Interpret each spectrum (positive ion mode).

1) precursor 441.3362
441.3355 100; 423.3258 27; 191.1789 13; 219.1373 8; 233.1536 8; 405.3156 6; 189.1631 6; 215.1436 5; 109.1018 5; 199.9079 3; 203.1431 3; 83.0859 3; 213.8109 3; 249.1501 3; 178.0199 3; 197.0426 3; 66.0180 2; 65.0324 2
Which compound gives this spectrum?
The ion is C29H45O3+. (p = 1.00). Elutes at 5.2 min.
Assigned peaks: 83.0859 C6H11+; 109.1018 C8H13+; 189.1631 C14H21+; 191.1789 C14H23+; 203.1431 C14H19O+; 215.1436 C15H19O+; 219.1373 C14H19O2+; 233.1536 C15H21O2+; 249.1501 C15H21O3+; 405.3156 C29H41O+; 423.3258 C29H43O2+; 441.3355 C29H45O3+ (precursor)

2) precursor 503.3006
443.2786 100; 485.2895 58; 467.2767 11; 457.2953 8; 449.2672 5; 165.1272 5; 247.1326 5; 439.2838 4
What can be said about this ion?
Best ion formula, uncertain: C29H43O7+. (p = 0.80). Elutes at 5.2 min.
Assigned peaks: 165.1272 C11H17O+; 247.1326 C15H19O3+; 439.2838 C28H39O4+; 443.2786 C27H39O5+; 449.2672 C29H37O4+; 457.2953 C28H41O5+; 485.2895 C29H41O6+

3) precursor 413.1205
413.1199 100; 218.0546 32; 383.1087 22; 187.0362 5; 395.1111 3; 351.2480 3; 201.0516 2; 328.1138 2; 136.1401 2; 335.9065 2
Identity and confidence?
The ion is C20H22NaO8+. (p = 0.94). Elutes at 5.2 min.
Assigned peaks: 187.0362 C9H8NaO3+; 201.0516 C10H10NaO3+; 218.0546 C10H11NaO4+•; 383.1087 C19H20NaO7+; 395.1111 C20H20NaO7+; 413.1199 C20H22NaO8+ (precursor)

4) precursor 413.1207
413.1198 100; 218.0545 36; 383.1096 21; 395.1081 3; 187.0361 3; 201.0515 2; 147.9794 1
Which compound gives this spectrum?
The ion is C20H22NaO8+. (p = 0.94). Elutes at 5.3 min.
Assigned peaks: 187.0361 C9H8NaO3+; 201.0515 C10H10NaO3+; 218.0545 C10H11NaO4+•; 383.1096 C19H20NaO7+; 413.1198 C20H22NaO8+ (precursor)

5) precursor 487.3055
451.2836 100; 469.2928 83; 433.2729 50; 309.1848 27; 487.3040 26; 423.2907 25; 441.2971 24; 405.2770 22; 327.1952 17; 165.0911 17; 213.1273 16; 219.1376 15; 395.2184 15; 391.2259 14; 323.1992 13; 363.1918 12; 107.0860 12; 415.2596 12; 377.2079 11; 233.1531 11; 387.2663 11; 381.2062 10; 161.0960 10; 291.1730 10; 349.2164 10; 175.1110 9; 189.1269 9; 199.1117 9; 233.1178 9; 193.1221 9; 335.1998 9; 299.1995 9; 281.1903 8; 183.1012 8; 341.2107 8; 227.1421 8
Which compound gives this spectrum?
The ion is C29H43O6+. (p = 0.96). Elutes at 5.3 min.
Assigned peaks: 107.0860 C8H11+; 161.0960 C11H13O+; 165.0911 C10H13O2+; 175.1110 C12H15O+; 183.1012 C10H15O3+; 189.1269 C13H17O+; 193.1221 C12H17O2+; 199.1117 C14H15O+; 213.1273 C15H17O+; 219.1376 C14H19O2+; 227.1421 C16H19O+; 233.1178 C14H17O3+; 233.1531 C15H21O2+; 281.1903 C20H25O+; 299.1995 C20H27O2+; 309.1848 C21H25O2+; 327.1952 C21H27O3+; 341.2107 C22H29O3+; 391.2259 C26H31O3+; 423.2907 C28H39O3+; 433.2729 C29H37O3+; 451.2836 C29H39O4+; 487.3040 C29H43O6+ (precursor)

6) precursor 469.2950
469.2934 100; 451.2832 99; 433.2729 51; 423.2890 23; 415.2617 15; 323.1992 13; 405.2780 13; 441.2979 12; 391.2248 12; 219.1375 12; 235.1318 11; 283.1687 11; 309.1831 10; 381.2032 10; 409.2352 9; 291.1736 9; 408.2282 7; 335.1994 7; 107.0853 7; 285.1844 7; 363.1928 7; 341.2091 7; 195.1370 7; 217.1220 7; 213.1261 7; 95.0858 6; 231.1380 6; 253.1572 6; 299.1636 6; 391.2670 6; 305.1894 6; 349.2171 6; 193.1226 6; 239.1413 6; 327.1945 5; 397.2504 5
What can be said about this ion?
The ion is C29H41O5+. (p = 0.98). Elutes at 5.3 min.
Assigned peaks: 95.0858 C7H11+; 107.0853 C8H11+; 193.1226 C12H17O2+; 217.1220 C14H17O2+; 219.1375 C14H19O2+; 231.1380 C15H19O2+; 283.1687 C19H23O2+; 285.1844 C19H25O2+; 291.1736 C21H23O+; 299.1636 C19H23O3+; 305.1894 C22H25O+; 323.1992 C22H27O2+; 327.1945 C21H27O3+; 335.1994 C23H27O2+; 349.2171 C24H29O2+; 405.2780 C28H37O2+; 415.2617 C29H35O2+; 423.2890 C28H39O3+; 433.2729 C29H37O3+; 451.2832 C29H39O4+; 469.2934 C29H41O5+ (precursor)

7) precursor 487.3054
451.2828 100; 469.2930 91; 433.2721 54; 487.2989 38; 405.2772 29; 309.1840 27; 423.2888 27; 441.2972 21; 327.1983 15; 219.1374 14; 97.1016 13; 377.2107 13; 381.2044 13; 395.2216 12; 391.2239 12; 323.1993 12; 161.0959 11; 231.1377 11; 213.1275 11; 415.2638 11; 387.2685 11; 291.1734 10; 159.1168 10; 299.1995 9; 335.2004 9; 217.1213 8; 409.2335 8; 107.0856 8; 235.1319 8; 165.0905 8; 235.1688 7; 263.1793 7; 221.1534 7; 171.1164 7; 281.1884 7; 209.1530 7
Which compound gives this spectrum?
The ion is C29H43O6+. (p = 0.96). Elutes at 5.3 min.
Assigned peaks: 97.1016 C7H13+; 107.0856 C8H11+; 159.1168 C12H15+; 161.0959 C11H13O+; 165.0905 C10H13O2+; 171.1164 C13H15+; 209.1530 C13H21O2+; 213.1275 C15H17O+; 219.1374 C14H19O2+; 221.1534 C14H21O2+; 231.1377 C15H19O2+; 235.1688 C15H23O2+; 263.1793 C20H23+; 299.1995 C20H27O2+; 309.1840 C21H25O2+; 323.1993 C22H27O2+; 387.2685 C28H35O+; 415.2638 C29H35O2+; 423.2888 C28H39O3+; 433.2721 C29H37O3+; 451.2828 C29H39O4+; 469.2930 C29H41O5+

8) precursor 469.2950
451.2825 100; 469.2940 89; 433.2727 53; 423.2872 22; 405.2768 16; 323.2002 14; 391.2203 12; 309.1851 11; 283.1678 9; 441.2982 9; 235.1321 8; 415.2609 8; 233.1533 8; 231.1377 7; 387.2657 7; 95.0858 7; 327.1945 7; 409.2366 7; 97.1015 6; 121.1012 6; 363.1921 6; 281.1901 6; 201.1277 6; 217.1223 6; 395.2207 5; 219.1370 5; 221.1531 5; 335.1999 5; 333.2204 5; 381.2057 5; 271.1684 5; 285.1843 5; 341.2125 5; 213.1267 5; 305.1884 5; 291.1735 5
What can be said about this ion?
The ion is C29H41O5+. (p = 0.98). Elutes at 5.3 min.
Assigned peaks: 95.0858 C7H11+; 97.1015 C7H13+; 121.1012 C9H13+; 201.1277 C14H17O+; 213.1267 C15H17O+; 217.1223 C14H17O2+; 221.1531 C14H21O2+; 231.1377 C15H19O2+; 233.1533 C15H21O2+; 235.1321 C14H19O3+; 271.1684 C18H23O2+; 281.1901 C20H25O+; 285.1843 C19H25O2+; 291.1735 C21H23O+; 309.1851 C21H25O2+; 323.2002 C22H27O2+; 327.1945 C21H27O3+; 333.2204 C24H29O+; 335.1999 C23H27O2+; 341.2125 C22H29O3+; 381.2057 C24H29O4+; 395.2207 C25H31O4+; 409.2366 C26H33O4+; 433.2727 C29H37O3+; 441.2982 C28H41O4+; 451.2825 C29H39O4+; 469.2940 C29H41O5+ (precursor)

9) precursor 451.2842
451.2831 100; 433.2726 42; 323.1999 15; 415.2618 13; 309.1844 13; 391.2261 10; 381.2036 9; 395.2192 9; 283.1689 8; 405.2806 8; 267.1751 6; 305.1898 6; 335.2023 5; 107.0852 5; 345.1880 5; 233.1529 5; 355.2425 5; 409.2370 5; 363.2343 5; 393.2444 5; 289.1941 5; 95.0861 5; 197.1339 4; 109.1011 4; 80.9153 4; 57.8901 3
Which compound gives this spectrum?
The ion is C29H39O4+. (p = 0.95). Elutes at 5.3 min.
Assigned peaks: 95.0861 C7H11+; 107.0852 C8H11+; 109.1011 C8H13+; 233.1529 C15H21O2+; 267.1751 C19H23O+; 283.1689 C19H23O2+; 289.1941 C22H25+; 305.1898 C22H25O+; 309.1844 C21H25O2+; 323.1999 C22H27O2+; 335.2023 C23H27O2+; 355.2425 C27H31+; 391.2261 C26H31O3+; 393.2444 C26H33O3+; 405.2806 C28H37O2+; 409.2370 C26H33O4+; 415.2618 C29H35O2+; 433.2726 C29H37O3+; 451.2831 C29H39O4+ (precursor)

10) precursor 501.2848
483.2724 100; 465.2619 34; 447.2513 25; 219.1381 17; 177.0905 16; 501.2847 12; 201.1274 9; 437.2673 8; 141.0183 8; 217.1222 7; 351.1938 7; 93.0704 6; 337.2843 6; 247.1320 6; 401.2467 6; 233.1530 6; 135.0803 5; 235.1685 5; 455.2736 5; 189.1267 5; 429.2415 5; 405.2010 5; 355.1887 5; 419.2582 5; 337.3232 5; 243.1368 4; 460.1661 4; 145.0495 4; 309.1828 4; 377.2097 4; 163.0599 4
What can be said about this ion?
The ion is C29H41O7+. (p = 0.97). Elutes at 5.3 min.
Assigned peaks: 93.0704 C7H9+; 135.0803 C9H11O+; 141.0183 C6H5O4+; 145.0495 C6H9O4+; 163.0599 C6H11O5+; 177.0905 C11H13O2+; 189.1267 C13H17O+; 201.1274 C14H17O+; 217.1222 C14H17O2+; 219.1381 C14H19O2+; 233.1530 C15H21O2+; 235.1685 C15H23O2+; 247.1320 C15H19O3+; 401.2467 C28H33O2+; 419.2582 C28H35O3+; 429.2415 C29H33O3+; 437.2673 C28H37O4+; 447.2513 C29H35O4+; 465.2619 C29H37O5+; 483.2724 C29H39O6+; 501.2847 C29H41O7+ (precursor)

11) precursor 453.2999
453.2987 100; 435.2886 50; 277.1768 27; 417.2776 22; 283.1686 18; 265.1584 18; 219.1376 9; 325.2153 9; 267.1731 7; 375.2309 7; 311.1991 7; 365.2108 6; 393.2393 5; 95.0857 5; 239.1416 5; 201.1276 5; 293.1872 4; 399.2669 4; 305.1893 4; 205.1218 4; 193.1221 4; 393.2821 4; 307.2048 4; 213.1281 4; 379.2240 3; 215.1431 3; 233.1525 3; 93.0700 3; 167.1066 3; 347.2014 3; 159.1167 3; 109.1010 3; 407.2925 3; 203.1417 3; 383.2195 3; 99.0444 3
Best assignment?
The ion is C29H41O4+. (p = 1.00). Elutes at 5.3 min.
Assigned peaks: 93.0700 C7H9+; 95.0857 C7H11+; 99.0444 C5H7O2+; 109.1010 C8H13+; 159.1167 C12H15+; 167.1066 C10H15O2+; 193.1221 C12H17O2+; 201.1276 C14H17O+; 205.1218 C13H17O2+; 213.1281 C15H17O+; 215.1431 C15H19O+; 219.1376 C14H19O2+; 265.1584 C19H21O+; 283.1686 C19H23O2+; 305.1893 C22H25O+; 307.2048 C22H27O+; 325.2153 C22H29O2+; 365.2108 C24H29O3+; 375.2309 C26H31O2+; 399.2669 C29H35O+; 417.2776 C29H37O2+; 435.2886 C29H39O3+; 453.2987 C29H41O4+ (precursor)

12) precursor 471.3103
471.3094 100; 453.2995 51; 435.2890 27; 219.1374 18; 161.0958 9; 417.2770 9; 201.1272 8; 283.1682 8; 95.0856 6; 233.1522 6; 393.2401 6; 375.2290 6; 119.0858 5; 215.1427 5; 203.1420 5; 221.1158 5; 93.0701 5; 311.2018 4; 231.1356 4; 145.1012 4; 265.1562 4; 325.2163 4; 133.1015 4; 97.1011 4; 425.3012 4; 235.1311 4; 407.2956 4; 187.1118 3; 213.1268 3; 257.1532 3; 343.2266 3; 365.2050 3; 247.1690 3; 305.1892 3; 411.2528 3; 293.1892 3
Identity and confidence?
The ion is C29H43O5+. (p = 0.98). Elutes at 5.3 min.
Assigned peaks: 93.0701 C7H9+; 95.0856 C7H11+; 97.1011 C7H13+; 119.0858 C9H11+; 133.1015 C10H13+; 145.1012 C11H13+; 161.0958 C11H13O+; 187.1118 C13H15O+; 201.1272 C14H17O+; 213.1268 C15H17O+; 215.1427 C15H19O+; 219.1374 C14H19O2+; 247.1690 C16H23O2+; 257.1532 C17H21O2+; 283.1682 C19H23O2+; 293.1892 C21H25O+; 311.2018 C21H27O2+; 325.2163 C22H29O2+; 343.2266 C22H31O3+; 407.2956 C28H39O2+; 411.2528 C26H35O4+; 435.2890 C29H39O3+; 453.2995 C29H41O4+; 471.3094 C29H43O5+ (precursor)

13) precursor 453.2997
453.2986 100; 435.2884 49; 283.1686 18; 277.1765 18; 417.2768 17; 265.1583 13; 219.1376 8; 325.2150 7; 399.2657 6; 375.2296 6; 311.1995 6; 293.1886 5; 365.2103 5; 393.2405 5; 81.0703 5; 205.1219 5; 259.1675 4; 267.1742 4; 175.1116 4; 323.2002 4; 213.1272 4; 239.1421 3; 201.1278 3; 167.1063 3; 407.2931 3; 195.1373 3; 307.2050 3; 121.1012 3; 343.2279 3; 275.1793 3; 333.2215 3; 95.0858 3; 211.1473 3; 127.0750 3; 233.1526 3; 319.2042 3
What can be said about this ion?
The ion is C29H41O4+. (p = 1.00). Elutes at 5.3 min.
Assigned peaks: 81.0703 C6H9+; 95.0858 C7H11+; 121.1012 C9H13+; 127.0750 C7H11O2+; 167.1063 C10H15O2+; 175.1116 C12H15O+; 195.1373 C12H19O2+; 201.1278 C14H17O+; 205.1219 C13H17O2+; 211.1473 C16H19+; 213.1272 C15H17O+; 219.1376 C14H19O2+; 239.1421 C17H19O+; 265.1583 C19H21O+; 267.1742 C19H23O+; 275.1793 C21H23+; 283.1686 C19H23O2+; 307.2050 C22H27O+; 311.1995 C21H27O2+; 323.2002 C22H27O2+; 325.2150 C22H29O2+; 333.2215 C24H29O+; 343.2279 C22H31O3+; 365.2103 C24H29O3+; 407.2931 C28H39O2+; 435.2884 C29H39O3+; 453.2986 C29H41O4+ (precursor)

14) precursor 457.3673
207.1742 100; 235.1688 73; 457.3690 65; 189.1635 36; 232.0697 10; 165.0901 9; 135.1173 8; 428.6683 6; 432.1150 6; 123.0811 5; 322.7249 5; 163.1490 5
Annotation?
C30H49O3+; most likely C30H48O3 as [M+H]+. No structure assigned. (p = 0.90). Elutes at 5.4 min.
Assigned peaks: 123.0811 C8H11O+; 135.1173 C10H15+; 163.1490 C12H19+; 189.1635 C14H21+; 207.1742 C14H23O+; 235.1688 C15H23O2+; 457.3690 C30H49O3+ (precursor)
Chance of each structure for C30H48O3 [M+H]+: Glycyrrhetol, CC1(CO)CCC2(C)CCC3(C)C(=CC(=O)C4C5(C)CCC(O)C(C)(C)C5CCC43C)C2C1: 0.06; Oleanolic acid, CC1(C)CCC2(C(=O)O)CCC3(C)C(=CCC4C5(C)CCC(O)C(C)(C)C5CCC43C)C2C1: 0.04; 16-Deoxysaikogenin F, CC1(C)CCC23CCC4(C)C5(C)CCC6C(C)(CO)C(O)CCC6(C)C5C=CC4(OC2)C3C1: 0.03; not listed: 0.87

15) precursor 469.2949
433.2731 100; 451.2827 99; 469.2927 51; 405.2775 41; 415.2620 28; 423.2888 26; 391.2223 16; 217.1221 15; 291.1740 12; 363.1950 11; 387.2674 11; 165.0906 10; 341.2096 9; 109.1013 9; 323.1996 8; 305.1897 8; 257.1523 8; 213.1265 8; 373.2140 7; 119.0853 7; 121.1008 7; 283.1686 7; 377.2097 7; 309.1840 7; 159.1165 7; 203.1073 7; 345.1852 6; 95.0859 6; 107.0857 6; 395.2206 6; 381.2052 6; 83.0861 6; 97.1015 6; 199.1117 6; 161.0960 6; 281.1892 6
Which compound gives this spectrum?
The ion is C29H41O5+. (p = 0.98). Elutes at 5.4 min.
Assigned peaks: 83.0861 C6H11+; 95.0859 C7H11+; 97.1015 C7H13+; 107.0857 C8H11+; 109.1013 C8H13+; 119.0853 C9H11+; 121.1008 C9H13+; 159.1165 C12H15+; 161.0960 C11H13O+; 165.0906 C10H13O2+; 199.1117 C14H15O+; 203.1073 C13H15O2+; 217.1221 C14H17O2+; 281.1892 C20H25O+; 283.1686 C19H23O2+; 291.1740 C21H23O+; 305.1897 C22H25O+; 309.1840 C21H25O2+; 323.1996 C22H27O2+; 381.2052 C24H29O4+; 387.2674 C28H35O+; 395.2206 C25H31O4+; 405.2775 C28H37O2+; 415.2620 C29H35O2+; 423.2888 C28H39O3+; 433.2731 C29H37O3+; 451.2827 C29H39O4+; 469.2927 C29H41O5+ (precursor)

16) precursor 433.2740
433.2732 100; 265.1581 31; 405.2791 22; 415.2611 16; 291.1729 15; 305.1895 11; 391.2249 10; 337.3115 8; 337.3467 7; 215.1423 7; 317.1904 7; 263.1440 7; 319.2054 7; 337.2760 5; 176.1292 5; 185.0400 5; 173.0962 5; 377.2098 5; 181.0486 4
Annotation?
The ion is C29H37O3+. Another ion of the same compound would help confirm this. (p = 0.95). Elutes at 5.4 min.
Assigned peaks: 173.0962 C12H13O+; 215.1423 C15H19O+; 263.1440 C19H19O+; 265.1581 C19H21O+; 305.1895 C22H25O+; 317.1904 C23H25O+; 319.2054 C23H27O+; 377.2098 C25H29O3+; 405.2791 C28H37O2+; 433.2732 C29H37O3+ (precursor)

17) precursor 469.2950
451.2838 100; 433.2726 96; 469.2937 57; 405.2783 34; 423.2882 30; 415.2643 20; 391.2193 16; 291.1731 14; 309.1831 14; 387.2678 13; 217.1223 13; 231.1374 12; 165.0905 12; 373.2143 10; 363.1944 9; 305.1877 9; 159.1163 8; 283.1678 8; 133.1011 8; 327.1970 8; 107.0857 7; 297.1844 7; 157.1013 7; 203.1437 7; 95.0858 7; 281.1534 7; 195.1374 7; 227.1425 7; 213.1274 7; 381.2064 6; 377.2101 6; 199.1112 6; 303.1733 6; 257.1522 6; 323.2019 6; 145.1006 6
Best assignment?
The ion is C29H41O5+. (p = 0.98). Elutes at 5.4 min.
Assigned peaks: 95.0858 C7H11+; 107.0857 C8H11+; 133.1011 C10H13+; 145.1006 C11H13+; 157.1013 C12H13+; 159.1163 C12H15+; 165.0905 C10H13O2+; 195.1374 C12H19O2+; 199.1112 C14H15O+; 203.1437 C14H19O+; 213.1274 C15H17O+; 217.1223 C14H17O2+; 227.1425 C16H19O+; 231.1374 C15H19O2+; 281.1534 C19H21O2+; 297.1844 C20H25O2+; 323.2019 C22H27O2+; 327.1970 C21H27O3+; 381.2064 C24H29O4+; 387.2678 C28H35O+; 405.2783 C28H37O2+; 415.2643 C29H35O2+; 423.2882 C28H39O3+; 433.2726 C29H37O3+; 451.2838 C29H39O4+; 469.2937 C29H41O5+ (precursor)

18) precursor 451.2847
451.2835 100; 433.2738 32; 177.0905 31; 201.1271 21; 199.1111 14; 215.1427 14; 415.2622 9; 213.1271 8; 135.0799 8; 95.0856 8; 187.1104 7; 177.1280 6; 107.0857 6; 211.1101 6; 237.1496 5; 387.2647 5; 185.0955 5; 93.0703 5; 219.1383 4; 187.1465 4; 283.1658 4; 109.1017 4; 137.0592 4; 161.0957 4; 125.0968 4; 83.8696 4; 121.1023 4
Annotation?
The ion is C29H39O4+. (p = 0.99). Elutes at 5.4 min.
Assigned peaks: 93.0703 C7H9+; 95.0856 C7H11+; 107.0857 C8H11+; 109.1017 C8H13+; 121.1023 C9H13+; 125.0968 C8H13O+; 135.0799 C9H11O+; 137.0592 C8H9O2+; 161.0957 C11H13O+; 177.0905 C11H13O2+; 177.1280 C12H17O+; 185.0955 C13H13O+; 199.1111 C14H15O+; 201.1271 C14H17O+; 213.1271 C15H17O+; 215.1427 C15H19O+; 219.1383 C14H19O2+; 237.1496 C14H21O3+; 415.2622 C29H35O2+; 433.2738 C29H37O3+; 451.2835 C29H39O4+ (precursor)

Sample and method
Species: Camellia japonica
Instrument: Orbitrap Fusion
Study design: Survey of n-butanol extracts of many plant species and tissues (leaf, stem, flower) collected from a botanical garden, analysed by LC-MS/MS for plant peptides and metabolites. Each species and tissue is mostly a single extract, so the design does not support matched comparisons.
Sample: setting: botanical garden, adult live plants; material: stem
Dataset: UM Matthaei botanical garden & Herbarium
